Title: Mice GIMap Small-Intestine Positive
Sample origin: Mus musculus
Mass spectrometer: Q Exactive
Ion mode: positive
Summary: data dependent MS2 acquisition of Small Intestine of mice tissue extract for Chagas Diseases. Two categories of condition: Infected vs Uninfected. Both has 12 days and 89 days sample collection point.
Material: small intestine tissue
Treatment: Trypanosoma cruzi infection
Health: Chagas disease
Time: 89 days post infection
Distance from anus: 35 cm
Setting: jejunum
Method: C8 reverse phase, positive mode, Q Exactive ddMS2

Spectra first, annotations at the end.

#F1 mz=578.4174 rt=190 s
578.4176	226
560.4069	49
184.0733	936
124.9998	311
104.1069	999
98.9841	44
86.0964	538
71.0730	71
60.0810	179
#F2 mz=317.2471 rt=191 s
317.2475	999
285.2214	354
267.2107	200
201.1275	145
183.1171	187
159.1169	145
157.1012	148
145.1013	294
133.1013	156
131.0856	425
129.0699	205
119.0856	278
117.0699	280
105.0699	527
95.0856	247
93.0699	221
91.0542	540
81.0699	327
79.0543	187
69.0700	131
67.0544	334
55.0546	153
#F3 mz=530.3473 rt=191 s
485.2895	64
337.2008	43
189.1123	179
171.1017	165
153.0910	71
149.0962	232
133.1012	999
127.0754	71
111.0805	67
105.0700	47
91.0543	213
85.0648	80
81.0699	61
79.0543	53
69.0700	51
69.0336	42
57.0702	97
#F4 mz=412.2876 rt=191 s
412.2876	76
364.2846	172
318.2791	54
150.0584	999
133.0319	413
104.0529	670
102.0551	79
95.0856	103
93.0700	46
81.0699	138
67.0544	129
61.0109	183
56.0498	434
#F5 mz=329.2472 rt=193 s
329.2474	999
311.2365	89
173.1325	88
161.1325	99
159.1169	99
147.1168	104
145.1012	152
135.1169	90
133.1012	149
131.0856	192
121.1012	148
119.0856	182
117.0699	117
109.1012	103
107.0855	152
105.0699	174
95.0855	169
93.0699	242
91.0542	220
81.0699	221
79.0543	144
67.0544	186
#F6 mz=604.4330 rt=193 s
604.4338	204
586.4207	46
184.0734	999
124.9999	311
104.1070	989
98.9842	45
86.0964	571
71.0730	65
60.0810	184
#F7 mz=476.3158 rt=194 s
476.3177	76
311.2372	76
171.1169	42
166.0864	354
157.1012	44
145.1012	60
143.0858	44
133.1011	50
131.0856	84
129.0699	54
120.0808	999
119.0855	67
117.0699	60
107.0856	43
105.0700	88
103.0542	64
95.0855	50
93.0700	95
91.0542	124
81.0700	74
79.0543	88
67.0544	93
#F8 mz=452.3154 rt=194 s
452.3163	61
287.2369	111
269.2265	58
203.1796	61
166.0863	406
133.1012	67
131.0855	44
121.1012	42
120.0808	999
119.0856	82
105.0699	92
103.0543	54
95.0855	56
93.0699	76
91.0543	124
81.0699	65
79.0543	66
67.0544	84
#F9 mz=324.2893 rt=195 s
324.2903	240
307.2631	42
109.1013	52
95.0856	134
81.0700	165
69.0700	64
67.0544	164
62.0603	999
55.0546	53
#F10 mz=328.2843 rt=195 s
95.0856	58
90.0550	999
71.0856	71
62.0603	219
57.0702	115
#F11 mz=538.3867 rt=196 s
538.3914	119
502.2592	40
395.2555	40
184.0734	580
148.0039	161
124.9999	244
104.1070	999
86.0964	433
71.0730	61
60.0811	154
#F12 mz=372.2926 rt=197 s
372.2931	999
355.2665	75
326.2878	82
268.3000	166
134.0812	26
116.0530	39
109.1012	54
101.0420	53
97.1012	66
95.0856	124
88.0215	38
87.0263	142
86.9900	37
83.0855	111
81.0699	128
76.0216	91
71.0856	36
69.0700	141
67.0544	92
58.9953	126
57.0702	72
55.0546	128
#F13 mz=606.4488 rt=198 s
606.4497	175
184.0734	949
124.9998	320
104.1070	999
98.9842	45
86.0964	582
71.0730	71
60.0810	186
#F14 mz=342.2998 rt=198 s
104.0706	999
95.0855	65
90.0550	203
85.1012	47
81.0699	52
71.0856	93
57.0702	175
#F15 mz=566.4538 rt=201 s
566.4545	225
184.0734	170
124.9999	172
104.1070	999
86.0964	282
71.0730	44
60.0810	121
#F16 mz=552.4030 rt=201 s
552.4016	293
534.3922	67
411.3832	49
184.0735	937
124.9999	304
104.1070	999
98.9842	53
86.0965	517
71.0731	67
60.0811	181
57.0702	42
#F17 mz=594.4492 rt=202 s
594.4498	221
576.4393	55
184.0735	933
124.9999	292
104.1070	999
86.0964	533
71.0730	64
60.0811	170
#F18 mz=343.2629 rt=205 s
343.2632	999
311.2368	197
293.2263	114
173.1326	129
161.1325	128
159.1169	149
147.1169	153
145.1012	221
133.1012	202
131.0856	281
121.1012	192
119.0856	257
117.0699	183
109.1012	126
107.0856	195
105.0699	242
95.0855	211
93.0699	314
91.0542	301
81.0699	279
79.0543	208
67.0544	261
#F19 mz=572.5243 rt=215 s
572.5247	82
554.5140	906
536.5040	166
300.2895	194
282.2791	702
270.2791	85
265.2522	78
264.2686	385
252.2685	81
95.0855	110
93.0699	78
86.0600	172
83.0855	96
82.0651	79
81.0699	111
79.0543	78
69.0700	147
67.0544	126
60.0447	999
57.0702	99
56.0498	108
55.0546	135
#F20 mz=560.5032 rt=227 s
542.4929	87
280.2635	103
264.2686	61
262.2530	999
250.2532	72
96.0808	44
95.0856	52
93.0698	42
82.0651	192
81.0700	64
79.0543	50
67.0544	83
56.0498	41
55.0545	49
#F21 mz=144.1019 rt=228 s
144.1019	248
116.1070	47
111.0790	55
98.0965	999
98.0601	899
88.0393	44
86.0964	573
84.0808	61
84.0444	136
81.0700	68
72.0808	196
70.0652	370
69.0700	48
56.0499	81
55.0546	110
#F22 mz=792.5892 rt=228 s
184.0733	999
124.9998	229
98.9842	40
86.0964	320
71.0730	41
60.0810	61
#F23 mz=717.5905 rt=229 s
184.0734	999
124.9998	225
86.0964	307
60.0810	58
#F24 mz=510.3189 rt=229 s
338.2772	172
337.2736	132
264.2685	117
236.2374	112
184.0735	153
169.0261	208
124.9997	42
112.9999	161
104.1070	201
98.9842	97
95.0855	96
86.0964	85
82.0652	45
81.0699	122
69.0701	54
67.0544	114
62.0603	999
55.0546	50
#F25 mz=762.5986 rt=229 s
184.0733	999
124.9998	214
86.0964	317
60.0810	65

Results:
F1 (578.4174): LPC 22:1, C30H60NO7P, [M+H]+; lysophosphatidylcholine by its class-specific fragments. Double-bond position and branching are not determined.
F2 (317.2471): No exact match. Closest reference: FA 20:4;O ([M+H-H2O]+ 303.2319), shifted by +14.0157 (+CH2). Ion formula C21H33O2+. Probably one more CH2 (methylated form or homolog); the site is not known. The scaffold is a hypothesis.
F3 (530.3473): C31H48NO6+; most likely C31H44O6 as [M+NH4]+. No structure assigned.
F4 (412.2876): [M+H]+ of FA 18:2 amide of methionine, C23H41NO3S; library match, given at the level the spectrum supports.
F5 (329.2472): The ion is C22H33O2+. Likely class: Fatty Acyls. (p = 1.00)
F6 (604.4330): [M+H]+ of LPC 24:2, C32H62NO7P (rule-based lipid annotation).
F7 (476.3158): Lipid FA 22:6 amide of phenylalanine (C31H41NO3, [M+H]+), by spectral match.
F8 (452.3154): C29H42NO3+; most likely C29H41NO3 as [M+H]+. No structure assigned. (p = 0.99)
F9 (324.2893): [M+H]+ of NAE 18:2, C20H37NO2. (p = 0.99)
F10 (328.2843): Putatively Ala-C16:0 (C19H37NO3, [M+H]+): CCCCCCCCCCCCCCCC(=O)NC(C)C(=O)O Chain isomers are possible.
F11 (538.3867): Lipid: LPC 19:0 (C27H56NO7P, [M+H]+).
F12 (372.2926): C21H42NO2S+; most likely C21H41NO2S as [M+H]+. No structure assigned.
Chance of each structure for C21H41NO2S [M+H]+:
- 0.20 CCCCCCCCCCCCCCCCCC1NC(C(=O)O)CS1 (in silico)
- 0.80 not listed
F13 (606.4488): Level 3: LPC 24:1 | C32H64NO7P | [M+H]+.
F14 (342.2998): C20H40NO3+; most likely C20H39NO3 as [M+H]+. No structure assigned. (p = 0.95)
F15 (566.4538): The ion is C30H65NO6P+. (p = 1.00)
F16 (552.4030): Level 3: LPC 20:0 | C28H58NO7P | [M+H]+.
F17 (594.4492): Fragments are those of a lysophosphatidylcholine. Mass fits LPC 23:0, C31H64NO7P, as [M+H]+.
F18 (343.2629): Level 3: related to the [M+H]+ ion of 2-Androstenone, CC12CCC3C(CCC4CC=CCC43C)C1CCC2=O, with +C4H6O (+70.0419 Da). Formula C23H34O2, [M+H]+. The formula is firmer than the structure.
F19 (572.5243): C34H70NO5+; most likely C34H69NO5 as [M+H]+. No structure assigned.
F20 (560.5032): C36H66NO3+; most likely C36H65NO3 as [M+H]+. No structure assigned.
F21 (144.1019): The ion is C7H14NO2+.
F22 (792.5892): [M+H]+ of PC O-38:6, C46H82NO7P (rule-based lipid annotation).
F23 (717.5905): Lipid: SM 35:1;O2 (C40H81N2O6P, [M+H]+).
F24 (510.3189): C24H49NO8P+; most likely C24H48NO8P as [M+H]+. No structure assigned. Likely class: Glycerophospholipids.
F25 (762.5986): PC 34:0, C42H84NO8P, [M+H]+; phosphatidylcholine by its class-specific fragments.
